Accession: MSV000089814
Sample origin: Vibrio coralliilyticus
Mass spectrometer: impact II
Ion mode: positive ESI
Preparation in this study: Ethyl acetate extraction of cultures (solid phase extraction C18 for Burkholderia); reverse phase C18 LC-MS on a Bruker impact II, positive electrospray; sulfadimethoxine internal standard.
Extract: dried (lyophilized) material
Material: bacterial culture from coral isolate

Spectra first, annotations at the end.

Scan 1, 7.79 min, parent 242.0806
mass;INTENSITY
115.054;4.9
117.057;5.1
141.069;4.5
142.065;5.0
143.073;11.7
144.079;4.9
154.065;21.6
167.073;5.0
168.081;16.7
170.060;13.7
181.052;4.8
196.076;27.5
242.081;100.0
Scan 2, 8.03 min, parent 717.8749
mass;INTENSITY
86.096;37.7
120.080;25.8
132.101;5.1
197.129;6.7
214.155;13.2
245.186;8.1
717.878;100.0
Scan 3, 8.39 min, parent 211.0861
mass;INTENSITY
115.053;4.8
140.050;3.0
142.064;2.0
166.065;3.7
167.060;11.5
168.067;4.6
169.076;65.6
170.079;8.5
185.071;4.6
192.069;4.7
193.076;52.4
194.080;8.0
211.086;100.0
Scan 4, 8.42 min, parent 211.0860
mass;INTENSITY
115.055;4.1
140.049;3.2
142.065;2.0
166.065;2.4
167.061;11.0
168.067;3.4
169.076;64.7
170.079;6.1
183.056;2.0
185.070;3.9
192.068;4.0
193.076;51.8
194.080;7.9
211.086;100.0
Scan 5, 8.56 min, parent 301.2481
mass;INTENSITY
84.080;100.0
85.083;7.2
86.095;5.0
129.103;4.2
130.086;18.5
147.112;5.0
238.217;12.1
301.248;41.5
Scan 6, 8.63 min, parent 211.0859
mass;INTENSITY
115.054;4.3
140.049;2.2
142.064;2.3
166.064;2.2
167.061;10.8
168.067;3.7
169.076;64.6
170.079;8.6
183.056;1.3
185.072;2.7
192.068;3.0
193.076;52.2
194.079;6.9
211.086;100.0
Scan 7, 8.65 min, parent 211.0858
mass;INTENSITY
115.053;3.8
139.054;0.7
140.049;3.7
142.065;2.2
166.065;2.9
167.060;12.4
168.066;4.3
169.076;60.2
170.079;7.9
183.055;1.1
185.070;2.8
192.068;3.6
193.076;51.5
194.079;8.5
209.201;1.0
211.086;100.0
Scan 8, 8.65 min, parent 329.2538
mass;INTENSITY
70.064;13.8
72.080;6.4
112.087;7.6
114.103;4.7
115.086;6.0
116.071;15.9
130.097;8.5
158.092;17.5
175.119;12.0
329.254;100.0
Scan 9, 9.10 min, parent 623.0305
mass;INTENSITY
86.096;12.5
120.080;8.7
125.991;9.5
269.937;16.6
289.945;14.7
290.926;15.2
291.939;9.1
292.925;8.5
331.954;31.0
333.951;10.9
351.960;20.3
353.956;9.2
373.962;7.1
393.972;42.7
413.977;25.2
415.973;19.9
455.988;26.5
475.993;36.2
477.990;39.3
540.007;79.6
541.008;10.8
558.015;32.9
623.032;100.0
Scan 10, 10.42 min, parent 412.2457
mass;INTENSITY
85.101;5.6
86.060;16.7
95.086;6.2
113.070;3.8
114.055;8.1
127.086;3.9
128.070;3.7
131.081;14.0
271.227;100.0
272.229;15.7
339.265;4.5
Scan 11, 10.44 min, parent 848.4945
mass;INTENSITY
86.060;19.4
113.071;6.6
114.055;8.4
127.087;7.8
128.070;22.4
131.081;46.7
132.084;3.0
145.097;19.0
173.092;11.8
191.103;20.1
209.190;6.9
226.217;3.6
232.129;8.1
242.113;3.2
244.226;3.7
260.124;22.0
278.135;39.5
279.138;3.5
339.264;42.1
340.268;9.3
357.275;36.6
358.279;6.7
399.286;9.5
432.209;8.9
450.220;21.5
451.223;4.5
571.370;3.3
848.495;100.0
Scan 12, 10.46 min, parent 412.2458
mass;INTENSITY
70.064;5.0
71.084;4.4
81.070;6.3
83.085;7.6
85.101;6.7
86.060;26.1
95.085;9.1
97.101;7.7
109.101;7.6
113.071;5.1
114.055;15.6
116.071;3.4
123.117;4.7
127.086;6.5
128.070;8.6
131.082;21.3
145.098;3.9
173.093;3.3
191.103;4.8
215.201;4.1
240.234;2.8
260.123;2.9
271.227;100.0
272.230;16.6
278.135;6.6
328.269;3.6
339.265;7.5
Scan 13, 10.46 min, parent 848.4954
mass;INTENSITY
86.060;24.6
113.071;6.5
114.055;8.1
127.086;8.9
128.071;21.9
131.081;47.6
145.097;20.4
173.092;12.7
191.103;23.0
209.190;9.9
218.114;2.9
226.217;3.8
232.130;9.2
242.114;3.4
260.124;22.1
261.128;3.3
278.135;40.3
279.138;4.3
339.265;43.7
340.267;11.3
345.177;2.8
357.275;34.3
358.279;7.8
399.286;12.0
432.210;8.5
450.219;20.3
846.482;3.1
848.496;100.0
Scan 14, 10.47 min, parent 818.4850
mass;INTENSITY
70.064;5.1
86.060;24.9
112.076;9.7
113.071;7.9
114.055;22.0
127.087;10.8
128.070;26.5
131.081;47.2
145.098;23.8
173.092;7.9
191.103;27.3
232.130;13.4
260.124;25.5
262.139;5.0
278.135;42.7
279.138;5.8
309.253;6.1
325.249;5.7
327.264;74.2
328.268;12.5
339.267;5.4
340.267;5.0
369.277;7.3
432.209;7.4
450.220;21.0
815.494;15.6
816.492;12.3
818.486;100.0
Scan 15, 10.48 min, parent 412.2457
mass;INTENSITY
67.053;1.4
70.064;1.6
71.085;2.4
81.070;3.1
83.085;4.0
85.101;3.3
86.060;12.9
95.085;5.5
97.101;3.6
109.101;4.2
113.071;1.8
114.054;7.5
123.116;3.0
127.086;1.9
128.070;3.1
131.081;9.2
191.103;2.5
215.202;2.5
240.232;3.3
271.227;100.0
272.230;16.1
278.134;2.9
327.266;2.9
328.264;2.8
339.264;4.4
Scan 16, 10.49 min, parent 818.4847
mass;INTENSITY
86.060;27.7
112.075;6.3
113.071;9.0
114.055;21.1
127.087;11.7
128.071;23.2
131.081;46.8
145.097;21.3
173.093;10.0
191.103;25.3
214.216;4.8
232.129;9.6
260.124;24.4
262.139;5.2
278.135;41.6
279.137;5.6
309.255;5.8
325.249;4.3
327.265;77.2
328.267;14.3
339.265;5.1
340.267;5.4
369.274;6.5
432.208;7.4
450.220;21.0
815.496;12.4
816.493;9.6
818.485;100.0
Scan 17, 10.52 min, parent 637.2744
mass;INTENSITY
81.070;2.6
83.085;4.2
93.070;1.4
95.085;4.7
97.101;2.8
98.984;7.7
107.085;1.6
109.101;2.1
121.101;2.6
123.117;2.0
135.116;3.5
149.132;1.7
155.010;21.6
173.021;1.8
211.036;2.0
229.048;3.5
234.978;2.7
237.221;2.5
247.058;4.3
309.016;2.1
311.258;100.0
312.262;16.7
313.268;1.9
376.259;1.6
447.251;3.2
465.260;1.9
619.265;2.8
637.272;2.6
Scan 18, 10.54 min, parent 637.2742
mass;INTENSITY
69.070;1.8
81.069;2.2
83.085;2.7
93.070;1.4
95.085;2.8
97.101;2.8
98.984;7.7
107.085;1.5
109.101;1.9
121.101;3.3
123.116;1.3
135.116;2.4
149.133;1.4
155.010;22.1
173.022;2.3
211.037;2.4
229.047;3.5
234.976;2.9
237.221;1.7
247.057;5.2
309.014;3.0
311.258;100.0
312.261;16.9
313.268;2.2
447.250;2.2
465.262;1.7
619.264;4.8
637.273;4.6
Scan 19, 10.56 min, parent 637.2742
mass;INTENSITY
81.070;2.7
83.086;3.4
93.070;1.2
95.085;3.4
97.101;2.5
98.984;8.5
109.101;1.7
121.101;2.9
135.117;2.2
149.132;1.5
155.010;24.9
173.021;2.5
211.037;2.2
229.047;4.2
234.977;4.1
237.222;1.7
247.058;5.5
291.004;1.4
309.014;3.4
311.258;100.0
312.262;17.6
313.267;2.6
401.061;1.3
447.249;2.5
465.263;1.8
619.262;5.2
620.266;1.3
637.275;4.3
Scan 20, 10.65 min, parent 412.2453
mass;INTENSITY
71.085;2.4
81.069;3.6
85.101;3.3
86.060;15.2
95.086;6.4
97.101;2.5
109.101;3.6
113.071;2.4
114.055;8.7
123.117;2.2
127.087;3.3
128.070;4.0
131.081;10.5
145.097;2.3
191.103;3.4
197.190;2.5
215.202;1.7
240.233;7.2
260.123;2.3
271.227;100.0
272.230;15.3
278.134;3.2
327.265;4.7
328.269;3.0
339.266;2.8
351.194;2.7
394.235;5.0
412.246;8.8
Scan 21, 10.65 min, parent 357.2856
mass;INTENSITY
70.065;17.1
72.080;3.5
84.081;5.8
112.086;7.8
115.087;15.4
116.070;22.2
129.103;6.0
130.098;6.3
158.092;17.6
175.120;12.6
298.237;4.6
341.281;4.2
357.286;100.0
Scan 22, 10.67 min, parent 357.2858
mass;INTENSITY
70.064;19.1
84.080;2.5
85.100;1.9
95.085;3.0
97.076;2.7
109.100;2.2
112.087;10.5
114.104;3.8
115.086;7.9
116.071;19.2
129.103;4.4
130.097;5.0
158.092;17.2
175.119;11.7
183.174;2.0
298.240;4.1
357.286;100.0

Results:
1 (242.0806): Ion C14H12NO3+, likely [M+H]+ of C14H11NO3; structure open.
Peaks: m/z 115.054 C9H7+ | m/z 141.069 C11H9+ | m/z 142.065 C10H8N+ | m/z 154.065 C11H8N+ | m/z 168.081 C12H10N+ | m/z 170.060 C11H8NO+ | m/z 196.076 C13H10NO+ | m/z 242.081 C14H12NO3+ precursor
2 (717.8749): Unknown.
3 (211.0861): C13H10N2O, seen as [M+H]+. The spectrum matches 1-acetyl beta carboline, CC(=O)c1nccc2c1[nH]c1ccccc12 (MSI level 2). Compound class: Alkaloids and derivatives > Harmala alkaloids.
Peaks: m/z 166.065 C12H8N+ | m/z 167.060 C11H7N2+ | m/z 169.076 C11H9N2+ | m/z 185.071 C11H9N2O+ | m/z 193.076 C13H9N2+ | m/z 211.086 C13H11N2O+ precursor
4 (211.0860): Neutral formula C13H10N2O ([M+H]+); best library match 1-acetyl beta carboline, SMILES CC(=O)c1nccc2c1[nH]c1ccccc12.
Peaks: m/z 166.065 C12H8N+ | m/z 167.061 C11H7N2+ | m/z 169.076 C11H9N2+ | m/z 185.070 C11H9N2O+ | m/z 193.076 C13H9N2+ | m/z 211.086 C13H11N2O+ precursor
5 (301.2481): [M+H]+, C16H32N2O3, C(CCCCCCC)CC(=O)NC(CCCCN)C(=O)O, Lys-C10:0 [level 2] Ambiguous: C10:0 N-Acyl Lysine (CCCCCCCCCC(=O)NCCCCC(N)C(=O)O) fits too.
Peaks: m/z 84.080 C5H10N+ | m/z 129.103 C6H13N2O+ | m/z 130.086 C6H12NO2+ | m/z 147.112 C6H15N2O2+ | m/z 238.217 C15H28NO+ | m/z 301.248 C16H33N2O3+ precursor
6 (211.0859): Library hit: 1-acetyl beta carboline; C13H10N2O; [M+H]+; O=C(C)c1nccc2c1[nH]c1ccccc12.
Peaks: m/z 166.064 C12H8N+ | m/z 167.061 C11H7N2+ | m/z 169.076 C11H9N2+ | m/z 185.072 C11H9N2O+ | m/z 193.076 C13H9N2+ | m/z 211.086 C13H11N2O+ precursor
7 (211.0858): [M+H]+, C13H10N2O, CC(=O)c1nccc2c1[nH]c1ccccc12, 1-acetyl beta carboline [level 2].
Peaks: m/z 166.065 C12H8N+ | m/z 167.060 C11H7N2+ | m/z 169.076 C11H9N2+ | m/z 185.070 C11H9N2O+ | m/z 193.076 C13H9N2+ | m/z 211.086 C13H11N2O+ precursor
8 (329.2538): Ion C16H33N4O3+, likely [M+H]+ of C16H32N4O3; structure open. Likely class: Carboxylic acids and derivatives.
Peaks: m/z 70.064 C4H8N+ | m/z 72.080 C4H10N+ | m/z 112.087 C5H10N3+ | m/z 114.103 C5H12N3+ | m/z 115.086 C5H11N2O+ | m/z 116.071 C5H10NO2+ | m/z 130.097 C5H12N3O+ | m/z 158.092 C6H12N3O2+ | m/z 175.119 C6H15N4O2+ | m/z 329.254 C16H33N4O3+ precursor
9 (623.0305): No confident match or formula.
10 (412.2457): LPE 13:0, C18H38NO7P, [M+H]+; lysophosphatidylethanolamine by its class-specific fragments. Branching and the place of the chain on the backbone are not determined.
Peaks: m/z 85.101 C6H13+ | m/z 86.060 C4H8NO+ | m/z 95.086 C7H11+ | m/z 114.055 C5H8NO2+ | m/z 271.227 C16H31O3+
11 (848.4945): Ion C38H70N7O14+, likely [M+H]+ of C38H69N7O14; structure open.
Peaks: m/z 86.060 C4H8NO+ | m/z 113.071 C5H9N2O+ | m/z 114.055 C5H8NO2+ | m/z 127.087 C6H11N2O+ | m/z 128.070 C6H10NO2+ | m/z 131.081 C5H11N2O2+ | m/z 145.097 C6H13N2O2+ | m/z 173.092 C7H13N2O3+ | m/z 209.190 C14H25O+ | m/z 226.217 C14H28NO+ | m/z 339.264 C19H35N2O3+ | m/z 848.495 C38H70N7O14+ precursor
Chance of each structure for C38H69N7O14 [M+H]+: CCCCCCCCCCCC(O)CC(=O)NC(CCCN(O)C(C)=O)C(=O)NC(CCCN(O)C(C)=O)C(=O)NC(CO)C(=O)NC(CCCN(O)C(C)=O)C(=O)O (in silico): 0.20 | not listed: 0.80
12 (412.2458): [M+H]+ of LPE 13:0, C18H38NO7P (rule-based lipid annotation).
Peaks: m/z 70.064 C4H8N+ | m/z 71.084 C5H11+ | m/z 81.070 C6H9+ | m/z 83.085 C6H11+ | m/z 85.101 C6H13+ | m/z 86.060 C4H8NO+ | m/z 95.085 C7H11+ | m/z 97.101 C7H13+ | m/z 109.101 C8H13+ | m/z 114.055 C5H8NO2+ | m/z 123.117 C9H15+ | m/z 128.070 C6H10NO2+ | m/z 215.201 C13H27O2+ | m/z 271.227 C16H31O3+
13 (848.4954): Ion C38H70N7O14+, likely [M+H]+ of C38H69N7O14; structure open.
Peaks: m/z 86.060 C4H8NO+ | m/z 113.071 C5H9N2O+ | m/z 114.055 C5H8NO2+ | m/z 127.086 C6H11N2O+ | m/z 128.071 C6H10NO2+ | m/z 131.081 C5H11N2O2+ | m/z 145.097 C6H13N2O2+ | m/z 173.092 C7H13N2O3+ | m/z 209.190 C14H25O+ | m/z 226.217 C14H28NO+ | m/z 339.265 C19H35N2O3+ | m/z 848.496 C38H70N7O14+ precursor
Chance of each structure for C38H69N7O14 [M+H]+: CCCCCCCCCCCC(O)CC(=O)NC(CCCN(O)C(C)=O)C(=O)NC(CCCN(O)C(C)=O)C(=O)NC(CO)C(=O)NC(CCCN(O)C(C)=O)C(=O)O (in silico): 0.20 | not listed: 0.80
14 (818.4850): Ion C37H68N7O13+, likely [M+H]+ of C37H67N7O13; structure open. Likely class: Carboxylic acids and derivatives.
Peaks: m/z 70.064 C4H8N+ | m/z 86.060 C4H8NO+ | m/z 112.076 C6H10NO+ | m/z 113.071 C5H9N2O+ | m/z 114.055 C5H8NO2+ | m/z 127.087 C6H11N2O+ | m/z 128.070 C6H10NO2+ | m/z 131.081 C5H11N2O2+ | m/z 145.098 C6H13N2O2+ | m/z 173.092 C7H13N2O3+ | m/z 309.253 C18H33N2O2+ | m/z 325.249 C18H33N2O3+ | m/z 327.264 C18H35N2O3+ | m/z 339.267 C24H35O+ | m/z 340.267 C12H34N7O4+ | m/z 818.486 C37H68N7O13+ precursor
Chance of each structure for C37H67N7O13 [M+H]+: CC(=O)N(O)CCCC(NC(=O)C(CO)NC(=O)C(CCCN(O)C(C)=O)NC(=O)C(CCCN(O)C(C)=O)NC(=O)CCCCCCCCCC(C)C)C(=O)O (in silico): 0.11 | CCCCCCCCCCCCC(=O)NC(CCCN(O)C(C)=O)C(=O)NC(CCCN(O)C(C)=O)C(=O)NC(CO)C(=O)NC(CCCN(O)C(C)=O)C(=O)O (in silico): 0.06 | CCC(C)CCCCCCCCC(=O)NC(CCCN(O)C(C)=O)C(=O)NC(CCCN(O)C(C)=O)C(=O)NC(CO)C(=O)NC(CCCN(O)C(C)=O)C(=O)O (in silico): 0.03 | not listed: 0.80
15 (412.2457): Level 3: LPE 13:0 | C18H38NO7P | [M+H]+.
Peaks: m/z 83.085 C6H11+ | m/z 86.060 C4H8NO+ | m/z 95.085 C7H11+ | m/z 109.101 C8H13+ | m/z 114.054 C5H8NO2+ | m/z 271.227 C16H31O3+
16 (818.4847): Ion C37H68N7O13+, likely [M+H]+ of C37H67N7O13; structure open. Likely class: Carboxylic acids and derivatives.
Peaks: m/z 86.060 C4H8NO+ | m/z 112.075 C6H10NO+ | m/z 113.071 C5H9N2O+ | m/z 114.055 C5H8NO2+ | m/z 127.087 C6H11N2O+ | m/z 128.071 C6H10NO2+ | m/z 131.081 C5H11N2O2+ | m/z 145.097 C6H13N2O2+ | m/z 173.093 C7H13N2O3+ | m/z 214.216 C13H28NO+ | m/z 325.249 C18H33N2O3+ | m/z 327.265 C18H35N2O3+ | m/z 340.267 C12H34N7O4+ | m/z 818.485 C37H68N7O13+ precursor
Chance of each structure for C37H67N7O13 [M+H]+: CC(=O)N(O)CCCC(NC(=O)C(CO)NC(=O)C(CCCN(O)C(C)=O)NC(=O)C(CCCN(O)C(C)=O)NC(=O)CCCCCCCCCC(C)C)C(=O)O (in silico): 0.11 | CCCCCCCCCCCCC(=O)NC(CCCN(O)C(C)=O)C(=O)NC(CCCN(O)C(C)=O)C(=O)NC(CO)C(=O)NC(CCCN(O)C(C)=O)C(=O)O (in silico): 0.06 | CCC(C)CCCCCCCCC(=O)NC(CCCN(O)C(C)=O)C(=O)NC(CCCN(O)C(C)=O)C(=O)NC(CO)C(=O)NC(CCCN(O)C(C)=O)C(=O)O (in silico): 0.03 | not listed: 0.80
17 (637.2744): No confident match or formula.
18 (637.2742): Unknown.
19 (637.2742): Unassigned.
20 (412.2453): Level 3: LPE 13:0 | C18H38NO7P | [M+H]+. The spectrum gives chain length, not branching or attachment site.
Peaks: m/z 86.060 C4H8NO+ | m/z 95.086 C7H11+ | m/z 114.055 C5H8NO2+ | m/z 240.233 C15H30NO+ | m/z 271.227 C16H31O3+ | m/z 394.235 C18H37NO6P+ | m/z 412.246 C18H39NO7P+ precursor
21 (357.2856): Tentative: Arg-C12:0 (C18H36N4O3, [M+H]+), O=C(O)C(CCCN=C(N)N)NC(=O)CCCCCCCCCCC, or a close isomer. Chain isomers are possible.
Peaks: m/z 70.065 C4H8N+ | m/z 72.080 C4H10N+ | m/z 112.086 C5H10N3+ | m/z 115.087 C5H11N2O+ | m/z 116.070 C5H10NO2+ | m/z 130.098 C5H12N3O+ | m/z 158.092 C6H12N3O2+ | m/z 175.120 C6H15N4O2+ | m/z 298.237 C17H32NO3+ | m/z 357.286 C18H37N4O3+ precursor
22 (357.2858): Formula C18H36N4O3, ion [M+H]+. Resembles Arg-C12:0 (CCCCCCCCCCCC(=O)NC(CCCN=C(N)N)C(=O)O) but not peak for peak; possibly an isomer. Chain isomers are possible. Belongs to Organic acids and derivatives / Carboxylic acids and derivatives.
Peaks: m/z 70.064 C4H8N+ | m/z 85.100 C6H13+ | m/z 95.085 C7H11+ | m/z 97.076 C5H9N2+ | m/z 109.100 C8H13+ | m/z 112.087 C5H10N3+ | m/z 115.086 C5H11N2O+ | m/z 116.071 C5H10NO2+ | m/z 130.097 C5H12N3O+ | m/z 158.092 C6H12N3O2+ | m/z 175.119 C6H15N4O2+ | m/z 183.174 C12H23O+ | m/z 298.240 C17H32NO3+ | m/z 357.286 C18H37N4O3+ precursor
